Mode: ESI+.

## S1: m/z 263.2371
++++ (> 70 %): 263.2371 [precursor]
+++ (30–70 %): 81.0701 [C6H9+], 95.0855 [C7H11+], 109.1012 [C8H13+], 245.2265 [C18H29+ (H2O lost)]
++ (10–30 %): 57.0704 [C4H9+], 67.0546 [C5H7+], 93.0700 [C7H9+], 107.0855 [C8H11+], 119.0856 [C9H11+], 121.1011 [C9H13+], 123.1168 [C9H15+], 133.1012 [C10H13+], 135.1167 [C10H15+], 147.1167 [C11H15+], 149.1327 [C11H17+], 161.1324 [C12H17+], 163.1483 [C12H19+], 175.1480 [C13H19+ (C5H12O lost)]
+ (≤ 10 %): 55.0547 [C4H7+], 69.0703 [C5H9+], 71.0858 [C5H11+], 79.0545 [C6H7+], 83.0858 [C6H11+], 85.0648 [C5H9O+], 85.1013 [C6H13+], 91.0541 [C7H7+], 97.0647 [C6H9O+], 97.1014 [C7H13+], 99.0806 [C6H11O+], 105.0700 [C8H9+], 113.0960 [C7H13O+], 137.1326 [C10H17+], 151.1479 [C11H19+], 165.1634 [C12H21+ (C6H10O lost)], 189.1643 [C14H21+ (C4H10O lost)]
Assignment: Ion formula C18H31O+; adduct and structure open. Class: Fatty Acyls. Estimated probability 1.00. It comes off at 6.4 min.

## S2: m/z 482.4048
++++ (> 70 %): 89.0598
+++ (30–70 %): 133.0859
++ (10–30 %): 57.0704 [C4H9+], 71.0858 [C5H11+], 85.1013 [C6H13+], 177.1121, 283.1751 [C12H27O7+]
+ (≤ 10 %): 73.0651, 87.0442, 97.1012, 99.1168, 113.1324, 117.0910, 183.2107, 195.1225, 239.1497, 271.2632, 465.3789 [C25H53O7+ (NH3 lost)]
Assignment: Likely formula C25H52O7 ([M+NH4]+, ion C25H56NO7+). Class: Organooxygen compounds. Estimated probability 1.00. It comes off at 6.1 min.
Candidates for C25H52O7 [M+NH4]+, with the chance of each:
- CCCCCCCCCCCCCOCCOCCOCCOCCOCCOCCO 0.30
- CC(C)CCCCCCCCCCOCCOCCOCCOCCOCCOCCO 0.11
- something else 0.59

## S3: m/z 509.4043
++++ (> 70 %): 89.0598
+++ (30–70 %): 133.0859
++ (10–30 %): 57.0704 [C4H9+], 71.0859 [C5H11+], 85.1013 [C6H13+]
+ (≤ 10 %): 69.0702, 73.0651 [C4H9O+], 87.0441, 97.1014, 99.1169, 111.1168, 117.0910, 177.1122, 327.2020
Assignment: Likely formula C27H56O8 ([M+H]+, ion C27H57O8+). Class: Organooxygen compounds. Estimated probability 0.99. It comes off at 6.0 min.
Candidates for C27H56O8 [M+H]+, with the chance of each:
- CCCCCCCCCCCCCOCCOCCOCCOCCOCCOCCOCCO 0.30
- CC(C)CCCCCCCCCCOCCOCCOCCOCCOCCOCCOCCO 0.10
- something else 0.60

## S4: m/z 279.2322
++++ (> 70 %): 57.0704 [C4H9+], 81.0700 [C6H9+], 279.2320 [precursor]
+++ (30–70 %): 67.0546 [C5H7+], 71.0858 [C5H11+], 95.0855 [C7H11+], 109.1012 [C8H13+], 123.1168 [C9H15+], 127.1117 [C8H15O+], 141.1273 [C9H17O+]
++ (10–30 %): 69.0701 [C5H9+], 79.0544 [C6H7+], 93.0699 [C7H9+], 107.0855 [C8H11+], 121.1011 [C9H13+], 135.1168 [C10H15+], 169.1222 [C10H17O2+], 261.2207 [C18H29O+ (H2O lost)]
+ (≤ 10 %): 55.0547 [C4H7+], 83.0856 [C6H11+], 97.1014 [C7H13+], 119.0854 [C9H11+], 123.0804 [C8H11O+], 131.0856 [C10H11+], 133.1013 [C10H13+], 137.0961 [C9H13O+], 137.1325 [C10H17+], 139.1113 [C9H15O+], 145.1015 [C11H13+], 147.1167 [C11H15+], 149.1326 [C11H17+], 163.1115 [C11H15O+], 173.1325, 183.1380 [C11H19O2+ (C7H12 lost)], 233.2273 [C17H29+ (CH2O2 lost)], 243.2110 [C18H27+ (2 H2O lost)]
Assignment: Ion formula C18H31O2+; adduct and structure open. Estimated probability 1.00. It comes off at 6.6 min.

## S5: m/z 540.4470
++++ (> 70 %): 89.0598
+++ (30–70 %): 57.0704 [C4H9+], 59.0497 [C3H7O+], 71.0859 [C5H11+], 85.1014 [C6H13+], 133.0859
++ (10–30 %): 103.0754 [C5H11O2+], 115.0753 [C6H11O2+], 117.0911 [C6H13O2+], 147.1015 [C7H15O3+], 177.1122, 327.2008 [C14H31O8+]
+ (≤ 10 %): 51.9053, 57.0340, 69.0702 [C5H9+], 73.0651 [C4H9O+], 87.0443 [C4H7O2+], 94.9952, 97.0647, 97.1012 [C7H13+], 99.1167 [C7H15+], 113.1324 [C8H17+], 193.8863, 194.1992, 197.2251, 257.1792, 267.8686, 309.3076, 379.6838, 523.4203, 540.4457 [precursor]
Assignment: Likely formula C28H58O8 ([M+NH4]+, ion C28H62NO8+). Class: Organooxygen compounds. Estimated probability 0.96. It comes off at 6.3 min.
Candidates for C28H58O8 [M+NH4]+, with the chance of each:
- CCCCCCCCCCCCCCOCCOCCOCCOCCOCCOCCOCCO 0.48
- something else 0.52

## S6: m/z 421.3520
++++ (> 70 %): 89.0598
+++ (30–70 %): 133.0859
++ (10–30 %): 57.0704 [C4H9+], 71.0858 [C5H11+], 85.1013 [C6H13+], 239.1489 [C10H23O6+]
+ (≤ 10 %): 99.1169, 107.0703, 151.0966 [C6H15O4+], 177.1122, 195.1225
Assignment: Likely formula C23H48O6 ([M+H]+, ion C23H49O6+). Estimated probability 0.98. It comes off at 6.1 min.
Candidates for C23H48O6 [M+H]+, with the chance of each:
- 2-[2-[2-[2-(2-tridecoxyethoxy)ethoxy]ethoxy]ethoxy]ethanol, CCCCCCCCCCCCCOCCOCCOCCOCCOCCO 0.48
- something else 0.52

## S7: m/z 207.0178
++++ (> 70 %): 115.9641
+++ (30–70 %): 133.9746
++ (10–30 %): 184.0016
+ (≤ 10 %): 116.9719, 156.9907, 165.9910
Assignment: Not annotated. It comes off at 10.2 min.

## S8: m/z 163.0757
++++ (> 70 %): 105.0336 [C7H5O+ (C3H6O lost)]
++ (10–30 %): 139.9822, 163.0755 [precursor]
+ (≤ 10 %): 80.9452, 95.0493, 116.9664
Assignment: Ion formula C10H11O2+; adduct and structure open. Estimated probability 1.00. It comes off at 10.6 min.
Candidates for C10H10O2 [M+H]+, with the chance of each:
- Allyl benzoate, C=CCOC(=O)c1ccccc1 0.30
- Benzoylacetone, CC(=O)CC(=O)c1ccccc1 0.17
- something else 0.53

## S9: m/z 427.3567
++++ (> 70 %): 427.3565 [precursor]
++ (10–30 %): 69.0700 [C5H9+], 71.0859 [C5H11+], 81.0699 [C6H9+], 95.0855 [C7H11+], 97.0648 [C6H9O+], 109.1014 [C8H13+], 123.1168 [C9H15+], 163.1480 [C12H19+], 214.9856, 229.0022, 409.3462 [C29H45O+ (H2O lost)]
+ (≤ 10 %): 57.0705 [C4H9+], 60.9537, 67.0860, 83.0854 [C6H11+], 84.8978, 97.1014 [C7H13+], 107.0855 [C8H11+], 121.1009 [C9H13+], 137.1326 [C10H17+], 147.1172 [C11H15+], 149.1323 [C11H17+], 157.1003 [C12H13+], 159.1167 [C12H15+], 173.0957 [C12H13O+], 175.1491 [C13H19+], 177.1639 [C13H21+], 213.1636 [C16H21+], 247.0110, 281.0669, 297.0662, 307.9012, 313.1034, 352.3906, 389.4690
Assignment: Ion formula C29H47O2+; adduct and structure open. Estimated probability 0.92. It comes off at 7.2 min.

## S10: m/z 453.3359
++++ (> 70 %): 340.2763 [C24H36O+•], 453.3364 [precursor]
++ (10–30 %): 89.0598, 95.0855 [C7H11+], 187.1113 [C13H15O+], 325.2523 [C23H33O+], 411.3260 [C28H43O2+ (C2H2O lost)], 435.3255 [C30H43O2+ (H2O lost)]
+ (≤ 10 %): 57.0704 [C4H9+], 59.0496 [C3H7O+], 67.0545 [C5H7+], 68.0156, 69.0704 [C5H9+], 71.0859 [C5H11+], 81.0699 [C6H9+], 83.0856 [C6H11+], 93.0701 [C7H9+], 97.1011 [C7H13+], 103.0753 [C5H11O2+], 107.0853 [C8H11+], 109.1012 [C8H13+], 121.1012 [C9H13+], 123.1173 [C9H15+], 135.0800 [C9H11O+], 351.3040 [C26H39+], 369.3177, 393.3203, 407.3317 [C29H43O+ (CH2O2 lost)], 417.3283
Assignment: Tentative composition C30H45O3+. Estimated probability 0.56. It comes off at 6.5 min.

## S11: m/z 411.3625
++++ (> 70 %): 411.3627 [precursor]
++ (10–30 %): 81.0700 [C6H9+], 95.0854 [C7H11+], 157.1013 [C12H13+], 393.3521 [C29H45+ (H2O lost)]
+ (≤ 10 %): 57.0703 [C4H9+], 69.0702 [C5H9+], 71.0859 [C5H11+], 83.0856 [C6H11+], 85.1013 [C6H13+], 93.0700 [C7H9+], 97.1013 [C7H13+], 107.0856 [C8H11+], 109.1012 [C8H13+], 111.1167 [C8H15+], 119.0854 [C9H11+], 121.1017 [C9H13+], 123.1167 [C9H15+], 131.0853 [C10H11+], 133.1012 [C10H13+], 135.1168 [C10H15+], 145.1012 [C11H13+], 147.1168 [C11H15+], 149.1325 [C11H17+], 159.1174 [C12H15+], 161.1324 [C12H17+], 171.1169 [C13H15+], 173.1326 [C13H17+], 175.1117 [C12H15O+], 185.1326 [C14H17+], 197.1324 [C15H17+], 199.1485 [C15H19+], 211.1484 [C16H19+], 213.1641 [C16H21+], 225.1641 [C17H21+], 253.1949 [C19H25+]
Assignment: Ion formula C29H47O+; adduct and structure open. Class: Steroids and steroid derivatives. Estimated probability 1.00. It comes off at 6.4 min.

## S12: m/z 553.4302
++++ (> 70 %): 89.0598 [C4H9O2+]
+++ (30–70 %): 57.0704 [C4H9+], 133.0859 [C6H13O3+]
++ (10–30 %): 71.0859 [C5H11+], 85.1013 [C6H13+], 177.1123 [C8H17O4+]
+ (≤ 10 %): 69.0703, 73.0651 [C4H9O+], 87.0441 [C4H7O2+], 99.1168, 113.1325, 117.0911 [C6H13O2+], 183.2108
Assignment: Ion formula C29H61O9+; adduct and structure open. Class: Organooxygen compounds. Estimated probability 0.99. It comes off at 6.0 min.

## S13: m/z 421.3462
++++ (> 70 %): 217.1588 [C15H21O+]
++ (10–30 %): 95.0858 [C7H11+], 173.1326 [C13H17+], 175.1485 [C13H19+], 421.3444 [precursor]
+ (≤ 10 %): 57.0705, 59.0498, 60.9375, 81.0699 [C6H9+], 89.0594, 93.0705, 95.0910, 107.0857 [C8H11+], 109.1012 [C8H13+], 119.0861, 121.1011 [C9H13+], 133.1006, 135.1160, 145.1009, 147.1173 [C11H15+], 159.1162 [C12H15+], 161.1326, 175.1125, 191.1795 [C14H23+], 199.1482 [C15H19+], 203.1799, 207.1752, 215.1834, 217.1924, 243.1740, 325.2514, 353.3846, 387.4329
Assignment: Ion formula C30H45O+; adduct and structure open. Class: Prenol lipids. Estimated probability 0.99. It comes off at 7.5 min.

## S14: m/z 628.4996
++++ (> 70 %): 89.0598 [C4H9O2+]
+++ (30–70 %): 71.0858 [C5H11+], 133.0859 [C6H13O3+]
++ (10–30 %): 57.0704 [C4H9+], 85.1013 [C6H13+], 177.1120 [C8H17O4+]
+ (≤ 10 %): 59.0497, 69.0702 [C5H9+], 73.0651 [C4H9O+], 83.0858 [C6H11+], 87.0442 [C4H7O2+], 97.1013 [C7H13+], 99.1170 [C7H15+], 103.0757, 107.0702 [C4H11O3+], 117.0910 [C6H13O2+], 197.2263 [C14H29+], 221.1385 [C10H21O5+], 285.2774, 415.2544 [C18H39O10+]
Assignment: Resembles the [M+NH4]+ spectrum of Polidocanol (CCCCCCCCCCCCOCCOCCOCCOCCOCCOCCOCCOCCOCCO, m/z 600.4681); the precursor differs by +C2H4. Likely C32H66O10, observed as [M+NH4]+. Most simply C2H4 more (chain two carbons longer, or two methyls), position undetermined. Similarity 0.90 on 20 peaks. It comes off at 6.2 min.

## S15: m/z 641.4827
++++ (> 70 %): 89.0598 [C4H9O2+]
+++ (30–70 %): 133.0859 [C6H13O3+]
++ (10–30 %): 57.0704 [C4H9+], 71.0858 [C5H11+], 85.1013 [C6H13+], 177.1121 [C8H17O4+]
+ (≤ 10 %): 69.0702, 73.0651 [C4H9O+], 83.0858, 87.0442 [C4H7O2+], 97.1013, 99.1168, 113.1324, 117.0911 [C6H13O2+], 131.0704
Assignment: Ion formula C33H69O11+; adduct and structure open. Class: Organooxygen compounds. Estimated probability 0.99. It comes off at 6.0 min.

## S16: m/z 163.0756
++++ (> 70 %): 105.0336 [C7H5O+ (C3H6O lost)]
+++ (30–70 %): 113.9638
++ (10–30 %): 72.9375, 131.9744, 163.0755 [precursor]
+ (≤ 10 %): 90.9478, 116.9666, 121.9575, 139.9821, 140.0295, 154.9903
Assignment: Ion formula C10H11O2+; adduct and structure open. Estimated probability 0.92. It comes off at 10.3 min.
Candidates, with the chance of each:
- Benzoylacetone, CC(=O)CC(=O)c1ccccc1 as [M+H]+ 0.30
- Allyl benzoate, C=CCOC(=O)c1ccccc1 as [M+H]+ 0.06
- 2-hydroxypropyl benzoate, CC(O)COC(=O)c1ccccc1 as [M+H-H2O]+ 0.05
- 3-hydroxypropyl benzoate, O=C(OCCCO)c1ccccc1 as [M+H-H2O]+ 0.03
- something else 0.56

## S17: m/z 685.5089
++++ (> 70 %): 89.0598 [C4H9O2+]
+++ (30–70 %): 133.0859 [C6H13O3+]
++ (10–30 %): 57.0704 [C4H9+], 71.0858 [C5H11+], 85.1013 [C6H13+], 87.0442 [C4H7O2+], 177.1120 [C8H17O4+]
+ (≤ 10 %): 69.0702, 73.0651 [C4H9O+], 83.0858, 97.1010, 99.1168, 107.0703, 117.0909 [C6H13O2+], 131.0704, 183.2111
Assignment: Ion formula C35H73O12+; adduct and structure open. Class: Organooxygen compounds. Estimated probability 0.99. It comes off at 6.1 min.

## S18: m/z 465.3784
++++ (> 70 %): 89.0598
+++ (30–70 %): 133.0859
++ (10–30 %): 57.0704 [C4H9+], 71.0858 [C5H11+], 85.1013 [C6H13+], 177.1122
+ (≤ 10 %): 69.0702, 73.0651, 87.0441, 97.1012, 99.1168, 113.1323, 283.1750 [C12H27O7+]
Assignment: Likely formula C25H52O7 ([M+H]+, ion C25H53O7+). Class: Organooxygen compounds. Estimated probability 0.97. It comes off at 6.1 min.
Candidates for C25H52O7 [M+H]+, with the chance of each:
- CCCCCCCCCCCCCOCCOCCOCCOCCOCCOCCO 0.30
- CC(C)CCCCCCCCCCOCCOCCOCCOCCOCCOCCO 0.12
- something else 0.58

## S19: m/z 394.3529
++++ (> 70 %): 89.0598
+++ (30–70 %): 133.0859, 195.1228 [C8H19O5+]
++ (10–30 %): 57.0704 [C4H9+], 71.0859 [C5H11+], 85.1013 [C6H13+], 377.3261 [C21H45O5+ (NH3 lost)]
+ (≤ 10 %): 69.0702, 81.0698, 97.1015, 99.1169, 107.0703 [C4H11O3+], 111.1167, 151.0967 [C6H15O4+], 177.1124, 394.3572 [precursor]
Assignment: Likely formula C21H44O5 ([M+NH4]+, ion C21H48NO5+). Class: Organooxygen compounds. Estimated probability 0.99. It comes off at 6.2 min.
Candidates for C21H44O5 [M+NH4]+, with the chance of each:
- 2-[2-[2-(2-tridecoxyethoxy)ethoxy]ethoxy]ethanol, CCCCCCCCCCCCCOCCOCCOCCOCCO 0.30
- 2-[2-[2-[2-(11-methyldodecoxy)ethoxy]ethoxy]ethoxy]ethanol, CC(C)CCCCCCCCCCOCCOCCOCCOCCO 0.05
- something else 0.65

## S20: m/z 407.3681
++++ (> 70 %): 407.3680 [precursor]
+++ (30–70 %): 95.0856 [C7H11+], 109.1013 [C8H13+]
++ (10–30 %): 59.0496, 69.0702 [C5H9+], 81.0701 [C6H9+], 107.0854 [C8H11+], 119.0857 [C9H11+], 121.1014 [C9H13+], 123.1167 [C9H15+], 133.1013 [C10H13+], 135.1170 [C10H15+], 137.1327 [C10H17+], 147.1167 [C11H15+], 149.1326 [C11H17+], 159.1170 [C12H15+], 161.1323 [C12H17+], 163.1482 [C12H19+], 173.1325 [C13H17+], 175.1483 [C13H19+], 177.1640 [C13H21+], 187.1484 [C14H19+], 189.1640 [C14H21+], 191.1795 [C14H23+], 201.1635 [C15H21+], 203.1799 [C15H23+], 229.1957 [C17H25+]
+ (≤ 10 %): 87.0442, 93.0700 [C7H9+], 105.0700 [C8H9+], 145.1019 [C11H13+], 213.1639 [C16H21+], 215.1802 [C16H23+], 217.1955 [C16H25+], 243.2115 [C18H27+], 255.2113 [C19H27+]
Assignment: Ion formula C30H47+; adduct and structure open. Estimated probability 0.97. It comes off at 6.9 min.

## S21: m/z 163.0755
++++ (> 70 %): 105.0336 [C7H5O+ (C3H6O lost)]
++ (10–30 %): 139.9822, 163.0755 [precursor]
+ (≤ 10 %): 95.0493, 116.9664
Assignment: Ion formula C10H11O2+; adduct and structure open. Estimated probability 1.00. It comes off at 10.8 min.
Candidates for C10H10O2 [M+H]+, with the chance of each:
- Allyl benzoate, C=CCOC(=O)c1ccccc1 0.30
- Benzoylacetone, CC(=O)CC(=O)c1ccccc1 0.17
- something else 0.53

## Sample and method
Organism or sample type: Homo sapiens
MS platform: Q Exactive
Preparation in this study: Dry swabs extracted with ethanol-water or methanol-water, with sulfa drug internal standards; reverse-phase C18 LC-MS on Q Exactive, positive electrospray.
Time: day 17
Extract: ethanol-water (1:1)
Method: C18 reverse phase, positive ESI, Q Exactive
Material: skin swab
Clinical group: Staphylococcus aureus device infection
Treatment: bacteriophage therapy with antibiotics
Title: Bacteriophage
MassIVE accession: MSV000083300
